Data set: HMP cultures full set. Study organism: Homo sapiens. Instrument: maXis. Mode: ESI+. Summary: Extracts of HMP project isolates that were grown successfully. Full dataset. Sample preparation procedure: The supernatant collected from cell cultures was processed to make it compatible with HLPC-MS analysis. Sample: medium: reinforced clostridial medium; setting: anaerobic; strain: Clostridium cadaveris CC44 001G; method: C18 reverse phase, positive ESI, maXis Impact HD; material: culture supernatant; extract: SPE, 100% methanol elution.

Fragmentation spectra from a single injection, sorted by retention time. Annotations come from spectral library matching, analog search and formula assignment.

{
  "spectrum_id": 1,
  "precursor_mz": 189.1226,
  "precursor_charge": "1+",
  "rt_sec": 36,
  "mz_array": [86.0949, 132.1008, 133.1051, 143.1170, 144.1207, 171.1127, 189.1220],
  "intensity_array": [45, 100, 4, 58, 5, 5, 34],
  "ann": ["C5H12N+", "C6H14NO2+ (loss of C2H3NO)", "", "C7H15N2O+ (loss of CH2O2)", "", "C8H15N2O2+ (loss of H2O)", "C8H17N2O3+ precursor"]
}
Likely formula C8H16N2O3 ([M+H]+, ion C8H17N2O3+). Class: Carboxylic acids and derivatives.
Ranked candidates for C8H16N2O3 [M+H]+: Gly-Ile, CCC(C)C(NC(=O)CN)C(=O)O: 15%; Gly-Leu, CC(C)CC(NC(=O)CN)C(=O)O: 12%; none of these: 73%

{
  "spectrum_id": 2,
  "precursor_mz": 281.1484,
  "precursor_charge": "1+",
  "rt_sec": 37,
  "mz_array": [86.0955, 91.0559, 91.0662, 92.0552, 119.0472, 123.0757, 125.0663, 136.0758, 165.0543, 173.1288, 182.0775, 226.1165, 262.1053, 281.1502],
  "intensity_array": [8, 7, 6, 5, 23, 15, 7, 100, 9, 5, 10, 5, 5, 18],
  "ann": ["C5H12N+", "", "", "", "C8H7O+", "C3H11N2O3+", "", "C8H10NO+", "C9H9O3+", "", "", "", "", "C14H21N2O4+ precursor"]
}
Likely formula C14H20N2O4 ([M+H]+, ion C14H21N2O4+). Class: Carboxylic acids and derivatives.

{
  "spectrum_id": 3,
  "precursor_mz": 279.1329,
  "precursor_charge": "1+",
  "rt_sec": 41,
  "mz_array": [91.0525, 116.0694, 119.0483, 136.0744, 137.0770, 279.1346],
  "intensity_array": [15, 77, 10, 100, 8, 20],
  "ann": ["C7H7+ benzyl/tropylium", "C5H10NO2+", "C8H7O+", "C8H10NO+ tyrosine immonium", "", "C14H19N2O4+ precursor"]
}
Neutral formula C14H18N2O4 ([M+H]+); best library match tyrosyl-proline, SMILES NC(Cc1ccc(O)cc1)C(=O)N1CCCC1C(=O)O. Class: Organic acids and derivatives / Carboxylic acids and derivatives.

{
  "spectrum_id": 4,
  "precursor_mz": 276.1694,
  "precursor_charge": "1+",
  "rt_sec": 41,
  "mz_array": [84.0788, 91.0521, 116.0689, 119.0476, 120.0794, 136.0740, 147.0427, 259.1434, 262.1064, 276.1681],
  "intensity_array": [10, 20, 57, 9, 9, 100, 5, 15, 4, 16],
  "ann": ["", "", "C5H10NO2+", "C8H7O+", "C8H10N+", "C8H10NO+", "C9H7O2+", "C15H19N2O2+ (loss of NH3)", "", "C15H22N3O2+ precursor"]
}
Composition C15H22N3O2+; not identified further. Class: Carboxylic acids and derivatives.
Ranked candidates for C15H21N3O2 [M+H]+: 3-(4-aminobutyl)-6-benzylpiperazine-2,5-dione, NCCCCC1NC(=O)C(Cc2ccccc2)NC1=O: 22%; CC(C)C1(C)N=C(C(N)Cc2ccc(O)cc2)NC1=O: 6%; none of these: 72%

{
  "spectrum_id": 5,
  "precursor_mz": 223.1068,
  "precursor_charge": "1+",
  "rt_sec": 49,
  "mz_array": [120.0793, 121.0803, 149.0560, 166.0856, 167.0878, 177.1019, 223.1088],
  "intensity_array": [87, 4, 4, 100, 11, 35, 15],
  "ann": ["C8H10N+ phenylalanine immonium", "", "", "C9H12NO2+ (loss of C2H3NO)", "", "C10H13N2O+ (loss of CH2O2)", ""]
}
[M+H]+ of Glycyl-L-phenylalanine (C11H14N2O3); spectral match. C(=O)(O)C(Cc1ccccc1)NC(=O)CN. Belongs to Organic acids and derivatives > Carboxylic acids and derivatives.

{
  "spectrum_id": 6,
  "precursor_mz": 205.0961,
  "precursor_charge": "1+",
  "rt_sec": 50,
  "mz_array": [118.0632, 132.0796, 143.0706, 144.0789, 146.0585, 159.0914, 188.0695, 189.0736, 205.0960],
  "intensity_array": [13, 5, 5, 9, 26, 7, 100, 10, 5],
  "ann": ["C8H8N+ (loss of C3H5NO2)", "C9H10N+ (loss of C2H3NO2)", "", "C10H10N+ (loss of CH3NO2)", "C9H8NO+ (loss of C2H5NO)", "C10H11N2+ (loss of CH2O2)", "C11H10NO2+ (loss of NH3)", "", "C11H13N2O2+ precursor"]
}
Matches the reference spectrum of Tryptophan. Formula C11H12N2O2, ion [M+H]+, structure NC(Cc1c[nH]c2ccccc12)C(=O)O. The spectrum does not separate it from O=C(O)CNCc1c[nH]c2ccccc12. Class: Indoles and derivatives.

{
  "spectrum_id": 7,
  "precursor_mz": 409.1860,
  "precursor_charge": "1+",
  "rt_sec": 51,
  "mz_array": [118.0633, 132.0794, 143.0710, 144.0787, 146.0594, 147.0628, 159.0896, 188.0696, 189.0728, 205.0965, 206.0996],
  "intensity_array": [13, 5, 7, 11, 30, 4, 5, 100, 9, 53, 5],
  "ann": ["C8H8N+", "C9H10N+", "", "C10H10N+", "C9H8NO+", "", "C10H11N2+", "C11H10NO2+", "", "C11H13N2O2+", ""]
}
Composition C22H25N4O4+; not identified further. Class: Indoles and derivatives.

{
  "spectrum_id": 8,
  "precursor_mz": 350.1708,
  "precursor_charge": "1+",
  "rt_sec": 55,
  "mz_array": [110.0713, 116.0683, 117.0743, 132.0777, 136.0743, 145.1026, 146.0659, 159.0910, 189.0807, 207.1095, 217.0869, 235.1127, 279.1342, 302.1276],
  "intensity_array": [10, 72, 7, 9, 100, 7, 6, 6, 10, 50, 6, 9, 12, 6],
  "ann": ["C5H8N3+", "", "", "", "C8H10NO+", "", "", "C10H11N2+", "", "", "", "", "C17H17N3O+•", ""]
}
Likely formula C17H23N3O5 ([M+H]+, ion C17H24N3O5+).
Ranked candidates for C17H23N3O5 [M+H]+: Tyr-Ala-Pro, CC(NC(=O)C(N)Cc1ccc(O)cc1)C(=O)N1CCCC1C(=O)O: 20%; Ala-Tyr-Pro, CC(N)C(=O)NC(Cc1ccc(O)cc1)C(=O)N1CCCC1C(=O)O: 15%; Ser-Phe-Pro, NC(CO)C(=O)NC(Cc1ccccc1)C(=O)N1CCCC1C(=O)O: 8%; none of these: 57%

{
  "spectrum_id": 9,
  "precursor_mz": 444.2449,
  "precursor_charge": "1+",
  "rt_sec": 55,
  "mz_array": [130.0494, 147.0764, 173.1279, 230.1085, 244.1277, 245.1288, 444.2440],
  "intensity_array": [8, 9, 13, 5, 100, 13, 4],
  "ann": ["C5H8NO3+", "C5H11N2O3+", "C8H17N2O2+", "", "C10H18N3O4+", "", ""]
}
Likely formula C19H33N5O7 ([M+H]+, ion C19H34N5O7+).
Ranked candidates for C19H33N5O7 [M+H]+: CCC(C)C(NC(=O)C(N)CO)C(=O)N1CCCC1C(=O)NC(CCC(N)=O)C(=O)O (in silico): 13%; CC(C)CC(NC(=O)C(N)CO)C(=O)N1CCCC1C(=O)NC(CCC(N)=O)C(=O)O (in silico): 6%; none of these: 81%

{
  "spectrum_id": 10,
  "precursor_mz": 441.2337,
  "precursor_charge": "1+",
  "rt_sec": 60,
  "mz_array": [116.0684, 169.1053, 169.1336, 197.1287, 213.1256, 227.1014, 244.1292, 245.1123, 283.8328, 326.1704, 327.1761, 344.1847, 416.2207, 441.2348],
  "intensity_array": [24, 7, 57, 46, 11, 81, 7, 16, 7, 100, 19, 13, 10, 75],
  "ann": ["", "", "C9H17N2O+", "", "C15H17O+", "C10H15N2O4+", "", "C10H17N2O5+", "", "", "", "", "", "C20H33N4O7+ precursor"]
}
Likely formula C20H32N4O7 ([M+H]+, ion C20H33N4O7+). Class: Polypeptides.
Ranked candidates for C20H32N4O7 [M+H]+: CC(C)C(NC(=O)C1CCCN1)C(=O)NC(CCC(=O)O)C(=O)N1CCCC1C(=O)O (in silico): 22%; none of these: 78%

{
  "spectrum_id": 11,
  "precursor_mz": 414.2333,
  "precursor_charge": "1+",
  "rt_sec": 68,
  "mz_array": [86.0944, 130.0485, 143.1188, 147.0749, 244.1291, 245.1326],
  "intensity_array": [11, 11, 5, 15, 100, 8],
  "ann": ["", "C5H8NO3+", "", "C5H11N2O3+", "", ""]
}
Likely formula C18H31N5O6 ([M+H]+, ion C18H32N5O6+). Class: Polypeptides.
Ranked candidates for C18H31N5O6 [M+H]+: CCC(C)C(NC(=O)CN)C(=O)N1CCCC1C(=O)NC(CCC(N)=O)C(=O)O (in silico): 11%; CC(C)CC(NC(=O)CN)C(=O)N1CCCC1C(=O)NC(CCC(N)=O)C(=O)O (in silico): 5%; none of these: 84%

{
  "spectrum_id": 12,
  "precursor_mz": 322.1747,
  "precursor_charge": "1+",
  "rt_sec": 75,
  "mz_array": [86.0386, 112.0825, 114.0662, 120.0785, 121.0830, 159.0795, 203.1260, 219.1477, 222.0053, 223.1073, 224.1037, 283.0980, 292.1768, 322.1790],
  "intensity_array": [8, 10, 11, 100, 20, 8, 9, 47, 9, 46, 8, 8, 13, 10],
  "ann": ["", "", "C4H8N3O+", "", "", "C11H11O+", "C10H19O4+", "C13H19N2O+", "", "C11H15N2O3+ (loss of C5H9NO)", "C15H14NO+ (loss of CH10N2O3)", "", "", ""]
}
Likely formula C16H23N3O4 ([M+H]+, ion C16H24N3O4+).
Ranked candidates for C16H23N3O4 [M+H]+: Phe-Val-Gly, CC(C)C(NC(=O)C(N)Cc1ccccc1)C(=O)NCC(=O)O: 18%; Val-Phe-Gly, CC(C)C(N)C(=O)NC(Cc1ccccc1)C(=O)NCC(=O)O: 7%; Phe-Gly-Val, CC(C)C(NC(=O)CNC(=O)C(N)Cc1ccccc1)C(=O)O: 5%; none of these: 70%

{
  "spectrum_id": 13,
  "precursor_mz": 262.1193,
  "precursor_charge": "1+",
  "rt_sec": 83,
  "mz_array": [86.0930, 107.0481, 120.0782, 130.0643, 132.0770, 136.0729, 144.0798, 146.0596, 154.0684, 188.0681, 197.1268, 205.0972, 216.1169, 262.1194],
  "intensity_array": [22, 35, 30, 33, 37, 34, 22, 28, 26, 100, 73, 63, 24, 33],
  "ann": ["", "C7H7O+", "", "C9H8N+", "", "", "C10H10N+", "C9H8NO+", "", "C11H10NO2+ (loss of C2H6N2O)", "", "C11H13N2O2+ (loss of C2H3NO)", "", "C13H16N3O3+ precursor"]
}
Composition C13H16N3O3+; not identified further. Class: Carboxylic acids and derivatives. May be an in-source fragment.

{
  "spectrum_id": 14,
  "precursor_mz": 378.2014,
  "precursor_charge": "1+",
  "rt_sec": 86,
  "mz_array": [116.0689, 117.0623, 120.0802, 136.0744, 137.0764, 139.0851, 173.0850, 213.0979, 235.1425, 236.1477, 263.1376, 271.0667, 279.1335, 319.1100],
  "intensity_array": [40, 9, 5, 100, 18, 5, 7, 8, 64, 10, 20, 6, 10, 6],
  "ann": ["C5H10NO2+", "", "C8H10N+", "C8H10NO+", "", "C7H11N2O+", "", "", "C13H19N2O2+", "", "C14H19N2O3+", "", "C14H19N2O4+ (loss of C5H9NO)", ""]
}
Likely formula C19H27N3O5 ([M+H]+, ion C19H28N3O5+). Class: Carboxylic acids and derivatives.
Ranked candidates for C19H27N3O5 [M+H]+: Tyr-Val-Pro, CC(C)C(NC(=O)C(N)Cc1ccc(O)cc1)C(=O)N1CCCC1C(=O)O: 14%; Val-Tyr-Pro, CC(C)C(N)C(=O)NC(Cc1ccc(O)cc1)C(=O)N1CCCC1C(=O)O: 7%; none of these: 79%

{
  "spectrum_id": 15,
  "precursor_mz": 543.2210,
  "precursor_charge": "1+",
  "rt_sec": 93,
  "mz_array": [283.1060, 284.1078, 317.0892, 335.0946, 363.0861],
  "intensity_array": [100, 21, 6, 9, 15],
  "ann": ["", "", "", "", "C21H15O6+"]
}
Composition C28H32N4NaO6+; not identified further. Class: Carboxylic acids and derivatives.

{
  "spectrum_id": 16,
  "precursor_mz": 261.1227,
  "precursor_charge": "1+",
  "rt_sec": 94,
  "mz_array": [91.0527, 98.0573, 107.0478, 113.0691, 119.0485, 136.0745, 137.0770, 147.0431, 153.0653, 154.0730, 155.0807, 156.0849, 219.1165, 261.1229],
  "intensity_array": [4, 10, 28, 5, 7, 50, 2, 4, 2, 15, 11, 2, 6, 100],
  "ann": ["C7H7+", "", "C7H7O+", "C5H9N2O+", "C8H7O+", "C8H10NO+", "", "C9H7O2+", "C7H9N2O2+", "C7H10N2O2+•", "C7H11N2O2+", "", "", "C14H17N2O3+ precursor"]
}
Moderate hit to cyclo(tyrosyl-prolyl), O=C1C(Cc2ccc(O)cc2)N=C(O)C2CCCN12; C14H16N2O3 as [M+H]+. The formula is firmer than the structure. Class: Organic acids and derivatives > Carboxylic acids and derivatives.

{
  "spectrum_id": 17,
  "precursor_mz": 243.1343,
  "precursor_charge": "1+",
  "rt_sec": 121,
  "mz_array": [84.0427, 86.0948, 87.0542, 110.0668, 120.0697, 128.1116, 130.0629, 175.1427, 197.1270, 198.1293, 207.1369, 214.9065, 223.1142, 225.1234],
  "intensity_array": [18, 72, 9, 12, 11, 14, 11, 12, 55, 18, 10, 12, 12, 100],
  "ann": ["C4H6NO+", "C5H12N+", "C3H7N2O+", "", "", "", "", "", "C10H17N2O2+ (loss of CH2O2)", "", "", "", "", "C11H17N2O3+ (loss of H2O)"]
}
Likely formula C11H18N2O4 ([M+H]+, ion C11H19N2O4+). Class: Carboxylic acids and derivatives.
Ranked candidates for C11H18N2O4 [M+H]+: Pyroglutamylleucine, CC(C)CC(NC(=O)C1CCC(=O)N1)C(=O)O: 20%; PyroglutamylIsoleucine, CCC(C)C(NC(=O)C1CCC(=O)N1)C(=O)O: 6%; 2-[(5-oxopyrrolidine-2-carbonyl)amino]hexanoic acid, CCCCC(NC(=O)C1CCC(=O)N1)C(=O)O: 4%; none of these: 70%

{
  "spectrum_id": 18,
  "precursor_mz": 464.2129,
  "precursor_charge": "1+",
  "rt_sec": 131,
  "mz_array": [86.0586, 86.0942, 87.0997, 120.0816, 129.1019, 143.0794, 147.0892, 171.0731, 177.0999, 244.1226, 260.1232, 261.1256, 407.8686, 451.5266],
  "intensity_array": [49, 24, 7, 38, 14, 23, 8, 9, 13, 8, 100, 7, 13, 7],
  "ann": ["C4H8NO+", "", "", "", "C6H13N2O+", "", "", "", "C10H13N2O+", "C5H18N5O6+", "C10H18N3O5+", "", "", ""]
}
Likely formula C21H29N5O7 ([M+H]+, ion C21H30N5O7+). Class: Carboxylic acids and derivatives.
Ranked candidates for C21H29N5O7 [M+H]+: CC(NC(=O)CNC(=O)C1CC(O)CN1C(=O)C(Cc1ccccc1)NC(=O)CN)C(=O)O (in silico): 18%; none of these: 82%

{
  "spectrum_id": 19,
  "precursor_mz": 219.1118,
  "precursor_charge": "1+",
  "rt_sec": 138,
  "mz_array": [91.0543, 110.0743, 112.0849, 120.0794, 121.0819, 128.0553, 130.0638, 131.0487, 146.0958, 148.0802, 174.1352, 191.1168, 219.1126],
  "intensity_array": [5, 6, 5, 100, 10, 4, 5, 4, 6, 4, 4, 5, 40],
  "ann": ["C7H7+", "", "", "C8H10N+ (loss of C4H5NO2)", "", "", "C9H8N+ (loss of C3H7NO2)", "C9H7O+ (loss of C3H8N2O)", "C10H12N+ (loss of C2H3NO2)", "", "", "C11H15N2O+ (loss of CO)", "C12H15N2O2+ precursor"]
}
Composition C12H15N2O2+; not identified further. Class: Carboxylic acids and derivatives.
Ranked candidates for C12H14N2O2 [M+H]+: Cyclo(L-Phe-Ala), CC1NC(=O)C(Cc2ccccc2)NC1=O: 46%; none of these: 54%

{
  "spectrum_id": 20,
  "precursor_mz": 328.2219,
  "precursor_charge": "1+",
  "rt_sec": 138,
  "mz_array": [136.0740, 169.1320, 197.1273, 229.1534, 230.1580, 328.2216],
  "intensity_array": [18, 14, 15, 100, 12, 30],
  "ann": ["C8H10NO+", "C9H17N2O+", "C10H17N2O2+", "C11H21N2O3+ (loss of C5H9NO)", "", "C16H30N3O4+ precursor"]
}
Likely formula C16H29N3O4 ([M+H]+, ion C16H30N3O4+). Class: Carboxylic acids and derivatives.
Ranked candidates for C16H29N3O4 [M+H]+: Diprotin B, CC(C)CC(NC(=O)C1CCCN1C(=O)C(N)C(C)C)C(=O)O: 44%; CCC(C)C(NC(=O)C1CCCN1C(=O)C(N)C(C)C)C(=O)O: 30%; none of these: 26%
